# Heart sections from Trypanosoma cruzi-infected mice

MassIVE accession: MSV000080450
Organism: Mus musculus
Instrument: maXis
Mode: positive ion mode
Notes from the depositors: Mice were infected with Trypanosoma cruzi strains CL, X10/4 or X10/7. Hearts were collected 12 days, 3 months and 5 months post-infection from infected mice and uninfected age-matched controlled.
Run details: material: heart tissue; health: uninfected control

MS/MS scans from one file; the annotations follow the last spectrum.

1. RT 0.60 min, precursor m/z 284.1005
152.0584:999 135.0328:250 153.0419:250[C5H5N4O2+ loss of C5H9NO3] 128.0465:121[C4H6N3O2+ loss of C6H8N2O3] 110.0359:115[C4H4N3O+ loss of C6H10N2O4] 134.0436:75 188.9230:64 170.9139:54 206.9354:52 136.0618:48 81.0445:44[C4H5N2+] 154.0493:40 183.9994:40 118.0596:37 169.9329:37 203.9338:36 208.9977:36 224.0971:36 240.9230:36 136.0152:34 142.0182:32
2. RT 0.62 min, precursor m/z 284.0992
152.0580:999 153.0432:372 135.0321:282 110.0356:203[C4H4N3O+ loss of C6H10N2O4] 188.9236:75 128.0467:69[C4H6N3O2+ loss of C6H8N2O3] 134.0451:52 247.2432:34 107.0333:34 136.0643:33 136.0378:32 214.9398:32 137.0692:30
3. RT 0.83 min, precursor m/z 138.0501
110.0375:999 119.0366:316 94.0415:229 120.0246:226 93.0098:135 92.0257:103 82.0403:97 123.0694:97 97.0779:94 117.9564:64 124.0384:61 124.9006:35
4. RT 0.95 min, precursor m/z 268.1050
136.0633:999 137.0481:683 119.0396:245 110.0406:133 120.0820:129[C8H10N+ loss of C2H4N4O4] 138.0522:121 268.1031:106[precursor] 108.0611:89 111.0457:87[C6H7O2+ loss of C4H7N5O2] 96.0913:83 154.9394:83 196.9428:76 248.8837:76 188.9245:72 118.9269:70 221.0402:70 94.0400:68[C4H4N3+ loss of C6H10N2O4] 136.9011:68 252.9349:68 85.0329:63 104.0614:57 199.9892:57 207.8797:57 183.9810:55 248.0299:53 252.9758:53 127.0868:51[C6H11N2O+ loss of C4H3N3O3] 236.9100:42
5. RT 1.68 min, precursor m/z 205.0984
118.0658:999[C8H8N+ loss of C3H5NO2] 146.0609:746[C9H8NO+ loss of C2H5NO] 130.0660:433[C9H8N+ loss of C2H5NO2] 143.0749:403 117.0687:393[C9H9+ loss of C2H4N2O2] 188.0702:375[C11H10NO2+ loss of NH3] 116.0639:225 144.0781:213 115.0541:201[C9H7+ loss of C2H6N2O2] 91.0554:195[C7H7+ loss of C4H6N2O2] 159.0936:183 105.0726:110 132.0821:104[C9H10N+ loss of C2H3NO2] 170.0620:102 140.0577:92 145.0728:88 85.0322:86 114.9519:84 119.0713:74 123.0521:74 132.9588:74 131.0729:72 79.0549:70 114.9676:70 100.9422:68 74.9404:66 115.9468:66 88.9692:60 133.9771:60 155.0605:60 86.0361:56 132.1611:56 147.0594:56 142.0686:52 122.0608:50 131.0027:48
6. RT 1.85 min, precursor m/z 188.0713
118.0656:999[C8H8N+ loss of C3H2O2] 144.0806:377[C10H10N+ loss of CO2] 146.0610:271[C9H8NO+ loss of C2H2O] 115.0570:231 97.0516:204 144.0070:182 82.0747:178 107.0867:169 118.9455:164 116.0632:160 180.0264:160 79.0549:155[C6H7+ loss of C5H3NO2] 136.9547:151 84.9583:146 154.9604:146 119.0720:138 87.9573:129 143.0710:129 183.0211:115 188.0716:111[precursor] 135.9490:98 159.9668:98 175.0253:93 113.9667:89 129.9957:80 109.0562:75 159.0267:49
7. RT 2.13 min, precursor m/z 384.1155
252.0738:999[C9H10N5O4+ (*n1cnc2c(NC(CC(=O)O)C(=O)O)ncnc21)] 162.0781:699[C7H8N5+] 188.0582:516 136.0637:472 192.0519:336 234.0615:166 384.1167:156[precursor] 148.0636:148 253.0734:109 206.0667:94 163.0811:88 135.0685:61 119.0371:48 121.0510:36 189.0588:35 164.0565:33 81.0339:30
8. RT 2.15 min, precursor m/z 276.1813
85.0299:999[C4H5O2+ loss of C9H21NO3] 276.1806:196[precursor] 144.1037:100[C7H14NO2+ loss of C6H12O3] 129.0797:95 94.0670:84 217.1154:73 84.0520:70 158.9726:53 139.0394:51[C7H7O3+ loss of C6H19NO2] 172.9535:47 133.0748:45 108.9571:43 170.0797:43 214.0594:43 84.0818:41[C5H10N+ loss of C8H16O5] 86.0319:41 169.9925:41 126.0256:40 130.9914:39 203.0662:39 127.0376:38 132.0778:38 197.1680:38 201.0453:38 134.9728:37 169.9497:37 83.0467:35 216.0130:35 270.9229:35 118.9396:33 153.1020:33 95.0531:31 96.0798:31 180.0137:30
9. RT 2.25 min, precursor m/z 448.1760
84.0458:999[C4H6NO+] 76.0232:834[C2H6NS+] 123.0822:787[C8H11O+] 84.0821:368[C5H10N+] 95.0873:300[C7H11+] 86.0975:274[C5H12N+] 116.0186:274 83.0518:270 141.0929:249 179.0514:229 173.0680:224 110.0730:219 162.0244:211 115.0216:193[C5H7OS+] 95.0506:178[C6H7O+] 81.0716:156[C6H9+] 79.0573:144 111.0441:143[C6H7O2+] 129.1034:126[C6H13N2O+] 130.0484:122[C5H8NO3+] 88.0264:118 129.0684:118[C10H9+] 155.0564:117[C4H11O6+] 109.0299:103[C6H5O2+] 144.0132:103[CH6NO7+] 184.0722:102[C7H10N3O3+] 105.0707:100[C8H9+] 93.0719:88 127.0319:87[C5H7N2S+] 125.0990:86 89.0079:84 120.0805:84[C8H10N+] 185.0973:84[C13H13O+] 123.0568:81[C6H7N2O+] 143.0177:80 101.0756:74
10. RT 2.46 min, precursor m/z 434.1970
159.0856:999[C8H15OS+] 76.0232:846[C2H6NS+] 84.0463:636 127.1137:370 89.0068:352[C3H5OS+] 109.1027:318[C8H13+] 116.0186:267 162.0236:220[C5H8NO3S+] 179.0508:203[C13H7O+] 287.1402:184 202.1282:183[C10H20NOS+] 99.0819:157[C6H11O+] 88.0246:127 97.1031:108 359.1641:106[C16H27N2O5S+ loss of C2H5NO2] 129.0685:104[C10H9+] 144.0145:88[CH6NO7+] 123.0827:87 130.0516:72[C5H8NO3+] 142.0338:66 81.0722:62 160.0898:59 107.0859:53[C8H11+] 233.0587:53 95.0868:50[C7H11+] 83.0603:46[C4H7N2+] 99.0258:46[C5H7S+] 86.9907:44[C3H3OS+] 79.0548:43[C6H7+] 184.1188:43 288.1262:43 360.1672:42 164.0199:40[C4H6NO6+] 305.1523:40 83.0864:38 141.0514:38
11. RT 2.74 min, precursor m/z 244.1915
226.1798:999[C13H24NO2+ loss of H2O] 95.0870:292[C7H11+ loss of C6H15NO3] 107.0868:250[C8H11+ loss of C5H15NO3] 180.1762:240[C12H22N+ loss of CH2O2 + H2O] 79.0547:212[C6H7+ loss of C7H19NO3] 81.0731:209 227.1832:199 173.1319:186[C13H17+ loss of H9NO3] 83.0848:173[C6H11+ loss of C7H15NO3] 100.0798:170 198.1866:170[C12H24NO+ loss of CH2O2] 128.1079:165[C7H14NO+ loss of C6H12O2] 227.1640:163[C13H23O3+ loss of NH3] 110.0980:157[C7H12N+ loss of C6H14O3] 209.1553:139[C13H21O2+ loss of H2O + NH3] 99.0270:129 97.1054:126 139.1315:119 163.1498:119[C12H19+ loss of CH7NO3] 93.0696:111[C7H9+ loss of C6H17NO3] 97.0668:108 82.0661:103[C5H8N+ loss of C8H18O3] 83.0491:103[C5H7O+ loss of C8H19NO2] 155.0660:98 95.0483:93[C6H7O+ loss of C7H19NO2] 121.1026:90[C9H13+ loss of C4H13NO3] 91.0549:88[C7H7+ loss of C6H19NO3] 111.1009:88 117.0731:88 149.1333:88[C11H17+ loss of C2H9NO3] 133.0704:85 139.1506:85 119.0646:83 125.0971:77[C8H13O+ loss of C5H13NO2] 179.0130:77 85.0692:70
12. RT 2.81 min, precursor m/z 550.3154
184.0747:999 86.0978:642[C5H12N+] 125.0017:454 104.1087:326[C5H14NO+] 550.3163:113[precursor] 98.9863:60 143.0118:47 87.1040:43 185.0768:36
13. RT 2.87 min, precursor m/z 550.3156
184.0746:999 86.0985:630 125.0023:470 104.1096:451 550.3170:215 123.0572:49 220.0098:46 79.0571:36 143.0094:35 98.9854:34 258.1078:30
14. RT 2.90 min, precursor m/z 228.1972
81.0714:999[C6H9+ loss of C7H17NO2] 95.0864:892[C7H11+ loss of C6H15NO2] 228.1957:212[precursor] 109.1063:147 197.0410:135 91.0530:133[C7H7+ loss of C6H19NO2] 83.0857:129[C6H11+ loss of C7H15NO2] 151.1490:123[C11H19+ loss of C2H7NO2] 96.0950:111 93.0712:105[C7H9+ loss of C6H17NO2] 84.0916:99 82.0743:89 175.1500:89[C13H19+ loss of 2 H2O + NH3] 139.1158:77 105.0474:75 105.0635:75 97.0924:73 97.0650:71[C6H9O+ loss of C7H17NO] 94.0788:67 124.1221:61 181.9582:52 79.0558:50[C6H7+ loss of C7H19NO2] 157.0639:50 193.1546:50 186.9913:44 211.1707:44[C13H23O2+ loss of NH3] 133.1037:42
15. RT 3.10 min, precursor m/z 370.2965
85.0295:999[C4H5O2+] 370.2970:202[precursor] 308.2621:103 95.0847:101[C7H11+] 91.0531:87[C7H7+] 268.2578:87 144.1051:77 79.0540:60[C6H7+] 84.0527:60 368.2843:60 184.9625:57 93.0709:54[C7H9+] 311.2200:53[C18H31O4+ loss of C3H9N] 84.0800:50[C5H10N+] 145.1032:50 107.0896:48 175.9948:41 193.0684:40 149.0116:38 155.0809:38 81.0352:37 129.0718:37 184.1119:35 121.1025:34 189.1699:34 91.0165:33 105.0720:33 109.0677:33 86.0701:32 95.0641:32 158.1041:32 259.1755:32 277.2198:32 86.0340:32 94.0785:32 184.0811:32
16. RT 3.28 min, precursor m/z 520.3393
184.0744:999 125.0015:411[C2H6O4P+] 86.0979:389[C5H12N+] 520.3414:72[precursor] 98.9858:70[H4O4P+] 185.0780:59
17. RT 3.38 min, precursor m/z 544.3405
184.0753:999 86.0983:571 125.0013:422[C2H6O4P+] 104.1086:299[C5H14NO+] 544.3431:185[precursor] 98.9856:82[H4O4P+] 185.0794:71 79.0560:39
18. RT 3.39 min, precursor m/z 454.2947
313.2759:999[C19H37O3+ loss of C2H8NO4P] 282.2804:281[C18H36NO+ loss of C3H9O6P] 314.2800:172 98.9857:135[H4O4P+] 454.2919:123[precursor] 95.0876:110 283.2838:72 116.9964:54 436.2865:52[C21H43NO6P+ loss of H2O] 83.0853:46[C6H11+] 155.0122:45 393.2441:41[C19H38O6P+ loss of C2H7NO]

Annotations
1 (284.1005): Ion C10H14N5O5+, likely [M+H]+ of C10H13N5O5; structure open.
Ranked candidates for C10H13N5O5 [M+H]+: Guanosine, Nc1nc2c(ncn2C2OC(CO)C(O)C2O)c(=O)[nH]1 0.41; other 0.59
2 (284.0992): Ion C10H14N5O5+, likely [M+H]+ of C10H13N5O5; structure open. Class: Purine nucleosides. Estimated probability 0.95.
Ranked candidates for C10H13N5O5 [M+H]+: Guanosine, Nc1nc2c(ncn2C2OC(CO)C(O)C2O)c(=O)[nH]1 0.41; other 0.59
3 (138.0501): Unassigned.
4 (268.1050): Ion C10H14N5O4+, likely [M+H]+ of C10H13N5O4; structure open.
Ranked candidates: Adenosine, Nc1ncnc2c1ncn2C1OC(CO)C(O)C1O as [M+H]+ 0.28; 2-(hydroxymethyl)-5-(2-imino-1H-purin-9-yl)oxolane-3,4-diol, N=c1nc2c(c[nH]1)ncn2C1OC(CO)C(O)C1O as [M+H]+ 0.05; N=C1Nc2c(ncn2C2OC(CO)C(O)C2O)C(O)N1 as [M+H-H2O]+ 0.03; other 0.64
5 (205.0984): [M+H]+ of C11H12N2O2. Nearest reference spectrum Tryptophan, NC(Cc1c[nH]c2ccccc12)C(=O)O; the fit is partial, so an isomer is as likely.
6 (188.0713): Ion formula C11H10NO2+; adduct and structure open. Estimated probability 0.97.
7 (384.1155): Putatively S-N6-succinyladenosine (C14H17N5O8, [M+H]+): O=C(O)CC(Nc1ncnc2c1ncn2C1OC(CO)C(O)C1O)C(=O)O
8 (276.1813): Fragments are those of a acylcarnitine. Mass fits CAR 6:0;O, C13H25NO5, as [M+H]+. The places of the oxygens and of any double bond are not determined.
9 (448.1760): Ion formula C18H30N3O8S+; adduct and structure open. Class: Carboxylic acids and derivatives. Estimated probability 0.91.
10 (434.1970): Ion C18H32N3O7S+, likely [M+H]+ of C18H31N3O7S; structure open.
Ranked candidates for C18H31N3O7S [M+H]+: CCCCCC(=O)CCSCC(NC(=O)CCC(N)C(=O)O)C(=O)NCC(=O)O (in silico) 0.21; other 0.79
11 (244.1915): Ion C13H26NO3+, likely [M+H]+ of C13H25NO3; structure open. Estimated probability 0.98.
Ranked candidates for C13H25NO3 [M+H]+: 13-amino-13-oxotridecanoic acid, NC(=O)CCCCCCCCCCCC(=O)O (in silico) 0.19; other 0.81
12 (550.3154): Ion formula C26H49NO9P+; adduct and structure open. Class: Glycerophospholipids.
13 (550.3156): Ion formula C26H49NO9P+; adduct and structure open. Class: Glycerophospholipids.
14 (228.1972): Ion formula C13H26NO2+; adduct and structure open.
15 (370.2965): Ion formula C21H40NO4+; adduct and structure open. Estimated probability 0.97.
16 (520.3393): Level 3: LPC 18:2 | C26H50NO7P | [M+H]+.
17 (544.3405): Level 3: LPC 20:4 | C28H50NO7P | [M+H]+.
18 (454.2947): LPE 16:0, C21H44NO7P, [M+H]+; lysophosphatidylethanolamine by its class-specific fragments.
